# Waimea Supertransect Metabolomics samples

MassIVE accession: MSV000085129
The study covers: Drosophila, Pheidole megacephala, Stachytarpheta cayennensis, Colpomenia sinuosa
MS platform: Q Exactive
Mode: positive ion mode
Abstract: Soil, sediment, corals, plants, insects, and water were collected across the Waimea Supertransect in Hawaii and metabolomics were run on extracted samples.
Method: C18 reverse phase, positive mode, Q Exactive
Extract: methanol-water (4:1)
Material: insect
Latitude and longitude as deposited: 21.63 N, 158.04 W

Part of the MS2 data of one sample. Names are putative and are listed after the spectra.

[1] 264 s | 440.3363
tall [above 25% of base peak] | 85.0292 [C4H5O2+] 440.3376 [C25H46NO5+ precursor]
medium [5-25%] | 81.0706 [C6H9+] 95.0861 [C7H11+] 109.1016 [C8H13+] 144.1025 [C7H14NO2+] 422.3276 [C25H44NO4+]
short [below 5%] | 79.0547 83.0867 91.0551 93.0703 103.9910 121.1012 123.1168 127.1617 135.1170 161.1324 173.1329
[2] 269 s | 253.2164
tall [above 25% of base peak] | 81.0706 [C6H9+] 83.0863 [C6H11+] 93.0706 [C7H9+] 95.0862 [C7H11+] 97.1018 [C7H13+] 105.0705 [C8H9+] 107.0861 [C8H11+] 109.1017 [C8H13+] 111.1174 [C8H15+] 119.0859 [C9H11+] 121.1017 [C9H13+] 123.1175 [C9H15+] 133.1015 [C10H13+] 135.1171 [C10H15+] 147.1170 161.1328 217.1956 [C16H25+] 235.2062 [C16H27O+] 253.2167 [C16H29O2+ precursor]
medium [5-25%] | 79.0554 [C6H7+] 83.0502 [C5H7O+] 91.0548 [C7H7+] 97.0658 [C6H9O+] 125.0968 [C8H13O+] 137.0959 [C9H13O+] 137.1331 [C10H17+] 139.1118 [C9H15O+] 149.1332 [C11H17+] 151.1124 [C10H15O+] 151.1491 [C11H19+] 154.1237 165.1281 [C11H17O+] 175.1492 [C13H19+] 179.1434 [C12H19O+] 184.8904 193.1969 [C14H25+]
[3] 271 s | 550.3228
tall [above 25% of base peak] | 352.2484 [C20H34NO4+] 370.2597 [C20H36NO5+] 514.3024 [C26H44NO9+] 532.3121 [C26H46NO10+]
medium [5-25%] | 81.0343 [C5H5O+] 97.0290 [C5H5O2+] 99.0445 [C5H7O2+] 117.0552 [C5H9O3+] 184.0737 204.0863 208.2065 [C14H26N+] 240.0874 [C11H14NO5+] 288.1100 [C12H18NO7+] 322.2372 334.2385 340.2495 [C19H34NO4+] 394.2581 496.2914 [C26H42NO8+]
short [below 5%] | 80.0503 94.0657 95.0861 96.0452 138.0551 144.0661 [C6H10NO3+] 162.0767 220.2064 [C15H26N+] 238.2173 242.1007 250.2170 274.2177 292.2272 304.2286 332.1361 364.2485 466.2815 484.2934
[4] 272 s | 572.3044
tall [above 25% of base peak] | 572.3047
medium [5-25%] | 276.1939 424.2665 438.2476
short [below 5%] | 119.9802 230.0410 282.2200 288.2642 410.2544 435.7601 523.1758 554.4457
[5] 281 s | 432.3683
tall [above 25% of base peak] | 414.3584 [C24H48NO4+] 432.3689 [C24H50NO5+ precursor]
medium [5-25%] | 170.1906 [C11H24N+] 190.1077 [C8H16NO4+] 282.3158 [C19H40N+] 302.2329 [C16H32NO4+]
short [below 5%] | 270.3159 [C18H40N+] 288.2171 396.3475

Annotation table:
1 (440.3363): acylcarnitine; CAR 18:2;O; C25H45NO5; [M+H]+. The places of the oxygens and of any double bond are not determined.
2 (253.2164): Ion formula C16H29O2+; adduct and structure open. Likely class: Fatty Acyls. Estimated probability 1.00.
3 (550.3228): Ion formula probably C26H48NO11+.
4 (572.3044): No annotation.
5 (432.3683): Likely formula C24H49NO5 ([M+H]+, ion C24H50NO5+). Likely class: Organooxygen compounds.
